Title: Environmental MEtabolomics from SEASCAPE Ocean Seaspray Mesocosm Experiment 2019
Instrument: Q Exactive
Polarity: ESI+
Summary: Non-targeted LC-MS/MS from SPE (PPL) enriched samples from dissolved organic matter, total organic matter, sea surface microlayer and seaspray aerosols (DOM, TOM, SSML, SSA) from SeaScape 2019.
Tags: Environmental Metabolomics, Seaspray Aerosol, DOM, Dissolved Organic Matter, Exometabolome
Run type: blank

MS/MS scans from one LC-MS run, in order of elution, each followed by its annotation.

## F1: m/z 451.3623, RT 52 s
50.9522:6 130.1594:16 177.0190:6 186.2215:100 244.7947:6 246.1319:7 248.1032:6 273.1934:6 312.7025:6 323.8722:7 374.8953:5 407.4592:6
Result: Not annotated.

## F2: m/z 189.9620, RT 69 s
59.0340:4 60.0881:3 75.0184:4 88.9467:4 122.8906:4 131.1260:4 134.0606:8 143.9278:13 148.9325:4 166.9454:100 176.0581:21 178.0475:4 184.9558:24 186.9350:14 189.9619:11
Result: No confident match or formula.

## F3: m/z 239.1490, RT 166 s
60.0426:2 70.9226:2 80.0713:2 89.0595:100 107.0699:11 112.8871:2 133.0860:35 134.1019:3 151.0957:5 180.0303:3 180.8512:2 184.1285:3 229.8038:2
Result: The ion is C10H23O6+. Likely class: Organooxygen compounds. Possibly formed in the source.
Assigned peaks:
  89.0595 C4H9O2+
  107.0699 C4H11O3+
  133.0860 C6H13O3+
  151.0957 C6H15O4+ (C4H8O2 lost)

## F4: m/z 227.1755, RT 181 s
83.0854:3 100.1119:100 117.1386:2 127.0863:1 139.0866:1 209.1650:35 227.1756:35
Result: The ion is C12H23N2O2+.
Assigned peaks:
  100.1119 C6H14N+
  209.1650 C12H21N2O+ (H2O lost)
  227.1756 precursor

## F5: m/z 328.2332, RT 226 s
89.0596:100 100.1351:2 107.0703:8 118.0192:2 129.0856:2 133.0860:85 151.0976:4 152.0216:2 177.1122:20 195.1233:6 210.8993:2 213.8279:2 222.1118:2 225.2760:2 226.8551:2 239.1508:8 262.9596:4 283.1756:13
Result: Ion C14H34NO7+, likely [M+NH4]+ of C14H30O7; structure open. Likely class: Organooxygen compounds.
Assigned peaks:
  89.0596 C4H9O2+
  107.0703 C4H11O3+
  133.0860 C6H13O3+
  177.1122 C8H17O4+
  195.1233 C8H19O5+
  283.1756 C12H27O7+ (C2H7N lost)
Possible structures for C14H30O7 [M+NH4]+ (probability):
  CCOCCOCCOCCOCCOCCOCCO: 0.48
  CCC(O)COCCOCCOCCOCCOCCO: 0.03
  not listed: 0.49

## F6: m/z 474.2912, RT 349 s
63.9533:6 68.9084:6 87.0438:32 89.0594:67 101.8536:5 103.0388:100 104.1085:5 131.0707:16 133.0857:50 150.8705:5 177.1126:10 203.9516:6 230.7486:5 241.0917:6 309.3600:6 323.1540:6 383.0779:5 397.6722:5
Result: Ion C20H44NO11+, likely [M+NH4]+ of C20H40O11; structure open.
Assigned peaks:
  87.0438 C4H7O2+
  89.0594 C4H9O2+
  103.0388 C4H7O3+
  131.0707 C6H11O3+
  133.0857 C6H13O3+
  177.1126 C8H17O4+
  241.0917 C8H17O8+
Possible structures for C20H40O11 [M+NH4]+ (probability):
  CCOC(=O)COCCOCCOCCOCCOCCOCCOCCOCCO (in silico): 0.13
  COC(=O)CCOCCOCCOCCOCCOCCOCCOCCOCCO: 0.06
  not listed: 0.81

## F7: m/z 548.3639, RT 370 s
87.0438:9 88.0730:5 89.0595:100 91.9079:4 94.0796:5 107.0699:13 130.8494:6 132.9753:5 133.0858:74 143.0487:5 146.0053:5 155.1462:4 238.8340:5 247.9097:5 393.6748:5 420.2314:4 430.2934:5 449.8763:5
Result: Ion C24H54NO12+, likely [M+NH4]+ of C24H50O12; structure open. Likely class: Organooxygen compounds.
Assigned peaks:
  87.0438 C4H7O2+
  89.0595 C4H9O2+
  107.0699 C4H11O3+
  133.0858 C6H13O3+
  143.0487 C10H7O+
Possible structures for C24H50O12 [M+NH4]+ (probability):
  OCCOCCOCCOCCOCCOCCCCOCCOCCOCCOCCOCCO (in silico): 0.09
  CCC(COCCOCCOCCO)(COCCOCCOCCO)COCCOCCOCCO: 0.07
  CCOCCOCCOCCOCCOCCOCCOCCOCCOCCOCCOCCO (in silico): 0.03
  not listed: 0.81

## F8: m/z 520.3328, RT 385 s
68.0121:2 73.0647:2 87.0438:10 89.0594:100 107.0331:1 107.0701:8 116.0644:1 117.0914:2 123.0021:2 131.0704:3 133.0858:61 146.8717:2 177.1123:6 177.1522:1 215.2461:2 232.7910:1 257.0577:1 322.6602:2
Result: [M+NH4]+ of C22H46O12. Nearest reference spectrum undecaethylene glycol, OCCOCCOCCOCCOCCOCCOCCOCCOCCOCCOCCO; the fit is partial, so an isomer is as likely. Belongs to Organic oxygen compounds > Organooxygen compounds.
Assigned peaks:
  73.0647 C4H9O+
  87.0438 C4H7O2+
  89.0594 C4H9O2+
  131.0704 C6H11O3+
  133.0858 C6H13O3+
  177.1123 C8H17O4+

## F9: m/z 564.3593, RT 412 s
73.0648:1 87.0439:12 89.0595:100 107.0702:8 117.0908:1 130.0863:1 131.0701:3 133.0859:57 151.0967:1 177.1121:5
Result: [M+NH4]+ of C24H50O13. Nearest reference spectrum dodecaethylene glycol, OCCOCCOCCOCCOCCOCCOCCOCCOCCOCCOCCOCCO; the fit is partial, so an isomer is as likely. Compound class: Organic oxygen compounds > Organooxygen compounds.
Assigned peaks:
  73.0648 C4H9O+
  87.0439 C4H7O2+
  89.0595 C4H9O2+
  117.0908 C6H13O2+
  131.0701 C6H11O3+
  133.0859 C6H13O3+
  177.1121 C8H17O4+

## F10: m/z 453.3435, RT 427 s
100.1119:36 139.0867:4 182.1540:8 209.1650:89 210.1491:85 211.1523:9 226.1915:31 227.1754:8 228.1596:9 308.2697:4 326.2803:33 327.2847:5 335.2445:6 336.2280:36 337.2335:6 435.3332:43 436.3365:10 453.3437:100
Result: The ion is C24H45N4O4+. Likely class: Lactams.
Assigned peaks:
  100.1119 C6H14N+
  139.0867 C7H11N2O+
  182.1540 C11H20NO+
  209.1650 C12H21N2O+
  210.1491 C12H20NO2+
  226.1915 C12H24N3O+
  227.1754 C12H23N2O2+
  228.1596 C12H22NO3+
  308.2697 C18H34N3O+
  326.2803 C18H36N3O2+
  335.2445 C18H31N4O2+
  336.2280 C18H30N3O3+
  435.3332 C24H43N4O3+ (H2O lost)
  453.3437 precursor

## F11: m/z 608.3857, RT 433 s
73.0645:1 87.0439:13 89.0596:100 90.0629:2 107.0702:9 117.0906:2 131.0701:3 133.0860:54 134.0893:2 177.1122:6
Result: Tentative: HO-PEG13-OH (C26H54O14, [M+NH4]+), C(COCCO)OCCOCCOCCOCCOCCOCCOCCOCCOCCOCCOCCO, or a close isomer.
Assigned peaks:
  73.0645 C4H9O+
  87.0439 C4H7O2+
  89.0596 C4H9O2+
  117.0906 C6H13O2+
  133.0860 C6H13O3+
  177.1122 C8H17O4+

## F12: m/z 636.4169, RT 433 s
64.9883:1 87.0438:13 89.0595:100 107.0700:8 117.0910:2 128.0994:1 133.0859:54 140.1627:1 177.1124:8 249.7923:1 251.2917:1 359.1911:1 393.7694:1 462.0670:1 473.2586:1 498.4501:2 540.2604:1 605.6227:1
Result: Ion C28H62NO14+, likely [M+NH4]+ of C28H58O14; structure open. Likely class: Organooxygen compounds.
Assigned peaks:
  87.0438 C4H7O2+
  89.0595 C4H9O2+
  107.0700 C4H11O3+
  133.0859 C6H13O3+
  177.1124 C8H17O4+
Possible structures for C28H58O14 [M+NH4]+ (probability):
  CCOCCOCCOCCOCCOCCOCCOCCOCCOCCOCCOCCOCCOCCO: 0.19
  OCCOCCOCCOCCOCCOCCOCCCCOCCOCCOCCOCCOCCOCCO (in silico): 0.13
  not listed: 0.68

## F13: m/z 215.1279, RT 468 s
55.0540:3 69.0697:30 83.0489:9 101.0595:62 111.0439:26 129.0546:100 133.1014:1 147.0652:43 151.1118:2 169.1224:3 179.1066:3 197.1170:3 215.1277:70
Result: Ion C11H19O4+, likely [M+H]+ of C11H18O4; structure open.
Assigned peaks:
  69.0697 C5H9+
  83.0489 C5H7O+
  101.0595 C5H9O2+
  111.0439 C6H7O2+
  129.0546 C6H9O3+ (C5H10O lost)
  147.0652 C6H11O4+ (C5H8 lost)
  215.1277 precursor
Possible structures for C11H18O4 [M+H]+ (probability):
  3,3-dimethyl-1,5-dioxacycloundecane-6,11-dione, CC1(C)COC(=O)CCCCC(=O)OC1: 0.09
  1,7-dioxacyclotridecane-8,13-dione, O=C1CCCCC(=O)OCCCCCO1: 0.09
  not listed: 0.82

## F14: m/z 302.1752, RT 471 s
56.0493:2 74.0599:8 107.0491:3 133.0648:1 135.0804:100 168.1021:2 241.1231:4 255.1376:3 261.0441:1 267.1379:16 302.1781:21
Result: The ion is C18H24NO3+. Likely class: Benzene and substituted derivatives.
Assigned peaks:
  74.0599 C3H8NO+
  135.0804 C9H11O+
  267.1379 C18H19O2+ (H2O + NH3 lost)
  302.1781 precursor

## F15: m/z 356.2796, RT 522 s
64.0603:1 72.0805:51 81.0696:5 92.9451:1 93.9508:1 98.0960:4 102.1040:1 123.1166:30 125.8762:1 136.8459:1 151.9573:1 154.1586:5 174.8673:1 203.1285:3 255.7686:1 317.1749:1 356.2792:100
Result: Ion C20H38NO4+, likely [M+H]+ of C20H37NO4; structure open. Likely class: Fatty Acyls.
Assigned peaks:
  72.0805 C4H10N+
  81.0696 C6H9+
  98.0960 C6H12N+
  123.1166 C9H15+
  154.1586 C10H20N+
  203.1285 C10H19O4+
  356.2792 precursor
Possible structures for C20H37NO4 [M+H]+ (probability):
  CN1C(C)(C)CC(OC(=O)CCCCCCCCC(=O)O)CC1(C)C: 0.48
  CN1CCC(OC(=O)CCCCCCCCC(=O)O)C(C)(C)C1(C)C: 0.10
  CN1CC(C)(C)C(OC(=O)CCCCCCCCC(=O)O)CC1(C)C: 0.04
  not listed: 0.38

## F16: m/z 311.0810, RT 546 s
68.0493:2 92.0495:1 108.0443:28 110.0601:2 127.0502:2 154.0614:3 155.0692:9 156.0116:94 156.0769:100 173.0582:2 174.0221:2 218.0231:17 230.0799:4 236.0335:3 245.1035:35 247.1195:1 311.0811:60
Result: C12H14N4O4S, seen as [M+H]+. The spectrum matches Sulfadimethoxine, COc1cc(NS(=O)(=O)c2ccc(N)cc2)nc(OC)n1 (MSI level 2). Compound class: Benzenoids / Benzene and substituted derivatives.
Assigned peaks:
  92.0495 C6H6N+ (piece *c1ccc(N)cc1)
  108.0443 C6H6NO+
  110.0601 C6H8NO+
  127.0502 C5H7N2O2+
  154.0614 C6H8N3O2+ (piece *Nc1cc(OC)nc(OC)n1)
  156.0116 C6H6NO2S+ (piece *S(=O)(=O)c1ccc(N)cc1)
  156.0769 C6H10N3O2+ (piece *Nc1cc(OC)nc(OC)n1)
  218.0231 C6H8N3O4S+ (piece *S(=O)(=O)Nc1cc(OC)nc(OC)n1)
  245.1035 C12H13N4O2+ (H2O2S lost)
  247.1195 C12H15N4O2+ (O2S lost)
  311.0811 precursor

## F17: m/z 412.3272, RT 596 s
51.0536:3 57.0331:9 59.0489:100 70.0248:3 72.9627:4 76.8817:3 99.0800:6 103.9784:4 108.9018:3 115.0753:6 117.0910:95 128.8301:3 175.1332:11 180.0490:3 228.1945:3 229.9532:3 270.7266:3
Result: Ion C20H46NO7+, likely [M+NH4]+ of C20H42O7; structure open. Likely class: Organooxygen compounds.
Assigned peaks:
  57.0331 C3H5O+
  59.0489 C3H7O+
  99.0800 C6H11O+
  115.0753 C6H11O2+
  117.0910 C6H13O2+
  175.1332 C9H19O3+
Possible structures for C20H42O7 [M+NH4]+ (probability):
  CCOC(C)COC(C)COC(C)COC(C)COC(C)COC(C)CO: 0.24
  CCOCC(C)OCC(C)OCC(C)OCC(C)OCC(C)OCC(C)O: 0.20
  not listed: 0.56

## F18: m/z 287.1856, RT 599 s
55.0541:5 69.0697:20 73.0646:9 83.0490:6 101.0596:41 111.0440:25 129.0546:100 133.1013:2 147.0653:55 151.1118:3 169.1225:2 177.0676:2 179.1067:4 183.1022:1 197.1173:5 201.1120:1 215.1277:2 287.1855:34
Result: The ion is C15H27O5+.
Assigned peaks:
  55.0541 C4H7+
  69.0697 C5H9+
  73.0646 C4H9O+
  83.0490 C5H7O+
  101.0596 C5H9O2+
  111.0440 C6H7O2+
  129.0546 C6H9O3+
  147.0653 C6H11O4+
  197.1173 C11H17O3+ (C4H10O2 lost)
  287.1855 precursor

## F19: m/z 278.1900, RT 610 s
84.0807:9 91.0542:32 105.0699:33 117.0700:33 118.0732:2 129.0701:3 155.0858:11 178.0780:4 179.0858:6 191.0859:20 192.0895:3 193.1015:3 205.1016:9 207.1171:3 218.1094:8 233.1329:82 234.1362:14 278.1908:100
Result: Amitriptyline, C20H23N, [M+H]+, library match (level 2). SMILES CN(C)CCC=C1c2ccccc2CCc2ccccc21. Compound class: Benzenoids / Dibenzocycloheptenes.
Assigned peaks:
  84.0807 C5H10N+
  91.0542 C7H7+ benzyl/tropylium
  105.0699 C8H9+
  117.0700 C9H9+
  129.0701 C10H9+
  155.0858 C12H11+
  179.0858 C14H11+ (C6H13N lost)
  191.0859 C15H11+ (C5H13N lost)
  193.1015 C15H13+ (C5H11N lost)
  205.1016 C16H13+ (piece *C=C1c2ccccc2CCc2ccccc21)
  207.1171 C16H15+ (piece *C=C1c2ccccc2CCc2ccccc21)
  233.1329 C18H17+ (C2H7N lost)
  278.1908 precursor

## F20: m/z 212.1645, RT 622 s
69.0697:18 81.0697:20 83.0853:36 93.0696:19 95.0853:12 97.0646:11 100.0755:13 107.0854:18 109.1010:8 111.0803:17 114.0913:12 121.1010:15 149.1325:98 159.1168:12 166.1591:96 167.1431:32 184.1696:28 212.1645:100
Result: The ion is C12H22NO2+.
Assigned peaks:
  69.0697 C5H9+
  81.0697 C6H9+
  83.0853 C6H11+
  93.0696 C7H9+
  95.0853 C7H11+
  97.0646 C6H9O+
  100.0755 C5H10NO+
  107.0854 C8H11+
  109.1010 C8H13+
  111.0803 C7H11O+
  114.0913 C6H12NO+ (C6H10O lost)
  121.1010 C9H13+ (C3H9NO2 lost)
  149.1325 C11H17+ (CH5NO2 lost)
  159.1168 C12H15+ (2 H2O + NH3 lost)
  166.1591 C11H20N+ (CH2O2 lost)
  167.1431 C11H19O+ (CH3NO lost)
  184.1696 C11H22NO+ (CO lost)
  212.1645 precursor
Possible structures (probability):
  azacyclotridecane-2,13-dione, O=C1CCCCCCCCCCC(=O)N1 as [M+H]+: 0.16
  12-amino-12-oxododecanoic acid, NC(=O)CCCCCCCCCCC(=O)O as [M+H-H2O]+ (in silico): 0.09
  not listed: 0.75

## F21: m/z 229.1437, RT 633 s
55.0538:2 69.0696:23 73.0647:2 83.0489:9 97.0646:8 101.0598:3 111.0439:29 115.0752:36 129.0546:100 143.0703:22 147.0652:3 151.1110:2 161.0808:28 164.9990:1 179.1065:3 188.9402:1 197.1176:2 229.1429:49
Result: The ion is C12H21O4+.
Assigned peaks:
  69.0696 C5H9+
  83.0489 C5H7O+
  97.0646 C6H9O+
  111.0439 C6H7O2+
  115.0752 C6H11O2+
  129.0546 C6H9O3+
  143.0703 C7H11O3+ (C5H10O lost)
  161.0808 C7H13O4+ (C5H8 lost)
  229.1429 precursor
Possible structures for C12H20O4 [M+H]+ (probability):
  1,7-dioxacyclotetradecane-8,14-dione, O=C1CCCCCC(=O)OCCCCCO1: 0.08
  C=CCCCOC(=O)CCCCCC(=O)O (in silico): 0.04
  not listed: 0.88

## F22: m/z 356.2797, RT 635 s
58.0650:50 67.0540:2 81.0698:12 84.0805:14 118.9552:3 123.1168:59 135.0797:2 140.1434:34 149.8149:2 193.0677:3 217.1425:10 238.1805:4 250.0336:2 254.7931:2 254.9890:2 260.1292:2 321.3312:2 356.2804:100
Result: Ion C20H38NO4+, likely [M+H]+ of C20H37NO4; structure open. Likely class: Fatty Acyls.
Assigned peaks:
  58.0650 C3H8N+
  81.0698 C6H9+
  84.0805 C5H10N+
  123.1168 C9H15+
  140.1434 C9H18N+
  217.1425 C11H21O4+
  238.1805 C14H24NO2+
  356.2804 precursor
Possible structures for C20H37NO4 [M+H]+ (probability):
  COC(=O)CCCCCCCCC(=O)OC1CC(C)(C)NC(C)(C)C1 (in silico): 0.11
  CCC(C)(CC(C)(C)C(=O)OC)C(=O)OC1CC(C)(C)NC(C)(C)C1: 0.03
  not listed: 0.86

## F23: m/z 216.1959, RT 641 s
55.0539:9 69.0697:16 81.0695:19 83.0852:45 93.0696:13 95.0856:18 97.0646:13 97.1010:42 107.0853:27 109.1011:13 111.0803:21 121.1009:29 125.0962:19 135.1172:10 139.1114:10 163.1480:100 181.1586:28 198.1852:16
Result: The ion is C12H26NO2+.
Assigned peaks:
  55.0539 C4H7+
  69.0697 C5H9+
  81.0695 C6H9+
  83.0852 C6H11+
  93.0696 C7H9+
  95.0856 C7H11+
  97.0646 C6H9O+
  97.1010 C7H13+
  107.0853 C8H11+
  109.1011 C8H13+
  111.0803 C7H11O+
  121.1009 C9H13+ (C3H13NO2 lost)
  135.1172 C10H15+ (C2H11NO2 lost)
  139.1114 C9H15O+ (C3H11NO lost)
  163.1480 C12H19+ (2 H2O + NH3 lost)
  181.1586 C12H21O+ (H2O + NH3 lost)
  198.1852 C12H24NO+ (H2O lost)

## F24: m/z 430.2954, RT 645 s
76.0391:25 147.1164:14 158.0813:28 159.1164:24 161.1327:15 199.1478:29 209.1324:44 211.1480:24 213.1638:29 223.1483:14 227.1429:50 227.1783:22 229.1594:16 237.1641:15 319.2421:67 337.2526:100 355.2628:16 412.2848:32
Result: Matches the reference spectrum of glycocholic acid. Formula C26H43NO6, ion [M+H-2H2O]+, structure C12(C)CCC(O)CC1CC(O)C1C2CC(O)C2(C)C(C(C)CCC(=O)NCC(=O)O)CCC12. Class: Lipids and lipid-like molecules / Steroids and steroid derivatives.
Assigned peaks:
  76.0391 C2H6NO2+
  147.1164 C11H15+
  158.0813 C7H12NO3+ (piece *C(C)CCC(=O)NCC(=O)O)
  159.1164 C12H15+
  161.1327 C12H17+
  199.1478 C15H19+
  209.1324 C16H17+
  211.1480 C16H19+
  213.1638 C16H21+
  223.1483 C17H19+
  227.1429 C16H19O+
  227.1783 C17H23+
  229.1594 C16H21O+
  237.1641 C18H21+
  319.2421 C24H31+
  337.2526 C24H33O+ (C2H7NO3 lost)
  412.2848 C26H38NO3+ (H2O lost)

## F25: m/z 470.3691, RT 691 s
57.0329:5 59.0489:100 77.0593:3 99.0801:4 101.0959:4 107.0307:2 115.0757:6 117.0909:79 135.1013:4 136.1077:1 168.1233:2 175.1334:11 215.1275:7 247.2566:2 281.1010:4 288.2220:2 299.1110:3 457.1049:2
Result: Ion C23H52NO8+, likely [M+NH4]+ of C23H48O8; structure open. Likely class: Organooxygen compounds.
Assigned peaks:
  57.0329 C3H5O+
  59.0489 C3H7O+
  99.0801 C6H11O+
  101.0959 C6H13O+
  115.0757 C6H11O2+
  117.0909 C6H13O2+
  175.1334 C9H19O3+
  215.1275 C11H19O4+
Possible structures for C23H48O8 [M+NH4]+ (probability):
  CCOCC(C)OCC(C)OCC(C)OCC(C)OCC(C)OCC(C)OCC(C)O: 0.19
  CCOC(C)COC(C)COC(C)COC(C)COC(C)COC(C)COC(C)CO: 0.18
  not listed: 0.63

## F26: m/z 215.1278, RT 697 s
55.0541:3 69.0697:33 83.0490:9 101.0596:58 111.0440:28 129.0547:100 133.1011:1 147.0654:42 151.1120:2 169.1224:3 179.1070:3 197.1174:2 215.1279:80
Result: The ion is C11H19O4+.
Assigned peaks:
  69.0697 C5H9+
  83.0490 C5H7O+
  101.0596 C5H9O2+
  111.0440 C6H7O2+
  129.0547 C6H9O3+ (C5H10O lost)
  147.0654 C6H11O4+ (C5H8 lost)
  215.1279 precursor

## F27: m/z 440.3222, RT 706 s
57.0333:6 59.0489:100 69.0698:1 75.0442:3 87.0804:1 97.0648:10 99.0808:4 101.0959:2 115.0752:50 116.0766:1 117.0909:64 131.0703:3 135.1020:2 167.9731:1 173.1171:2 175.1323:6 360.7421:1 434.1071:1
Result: Ion C21H46NO8+, likely [M+NH4]+ of C21H42O8; structure open. Likely class: Organooxygen compounds.
Assigned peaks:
  57.0333 C3H5O+
  59.0489 C3H7O+
  97.0648 C6H9O+
  115.0752 C6H11O2+
  117.0909 C6H13O2+
  175.1323 C9H19O3+
Possible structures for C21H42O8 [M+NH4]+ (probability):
  CC(O)COC(C)COC(C)COC(C)COC(C)COC(C)COCC1CO1 (in silico): 0.10
  CC(=O)COC(C)COC(C)COC(C)COC(C)COC(C)COC(C)CO (in silico): 0.03
  not listed: 0.87

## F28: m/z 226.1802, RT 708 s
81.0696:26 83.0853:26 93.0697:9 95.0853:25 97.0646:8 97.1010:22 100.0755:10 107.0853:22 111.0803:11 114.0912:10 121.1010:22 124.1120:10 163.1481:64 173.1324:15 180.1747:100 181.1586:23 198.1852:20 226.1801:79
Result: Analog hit: Brassylic acid | O=C(O)CCCCCCCCCCCC(=O)O | [M+H-H2O]+ | delta -0.9840 | +HN -O. 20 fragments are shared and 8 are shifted. That gives C13H24NO2+. The formula is firmer than the structure.
Assigned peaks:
  81.0696 C6H9+
  83.0853 C6H11+
  93.0697 C7H9+
  95.0853 C7H11+
  97.0646 C6H9O+
  97.1010 C7H13+
  100.0755 C5H10NO+
  107.0853 C8H11+
  111.0803 C7H11O+
  114.0912 C6H12NO+
  121.1010 C9H13+
  124.1120 C8H14N+
  163.1481 C12H19+ (CH5NO2 lost)
  173.1324 C13H17+ (2 H2O + NH3 lost)
  180.1747 C12H22N+ (CH2O2 lost)
  181.1586 C12H21O+ (CH3NO lost)
  226.1801 precursor

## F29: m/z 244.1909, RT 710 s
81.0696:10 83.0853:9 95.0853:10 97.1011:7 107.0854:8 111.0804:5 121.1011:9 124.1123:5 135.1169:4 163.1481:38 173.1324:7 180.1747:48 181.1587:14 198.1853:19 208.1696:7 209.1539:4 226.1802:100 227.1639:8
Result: The ion is C13H26NO3+. Likely class: Fatty Acyls.
Assigned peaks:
  81.0696 C6H9+
  83.0853 C6H11+
  95.0853 C7H11+
  97.1011 C7H13+
  107.0854 C8H11+
  111.0804 C7H11O+
  121.1011 C9H13+
  124.1123 C8H14N+
  163.1481 C12H19+ (CH7NO3 lost)
  173.1324 C13H17+ (H9NO3 lost)
  180.1747 C12H22N+ (CH2O2 + H2O lost)
  181.1587 C12H21O+ (CH5NO2 lost)
  198.1853 C12H24NO+ (CH2O2 lost)
  208.1696 C13H22NO+ (2 H2O lost)
  209.1539 C13H21O2+ (H2O + NH3 lost)
  226.1802 C13H24NO2+ (H2O lost)
  227.1639 C13H23O3+ (NH3 lost)
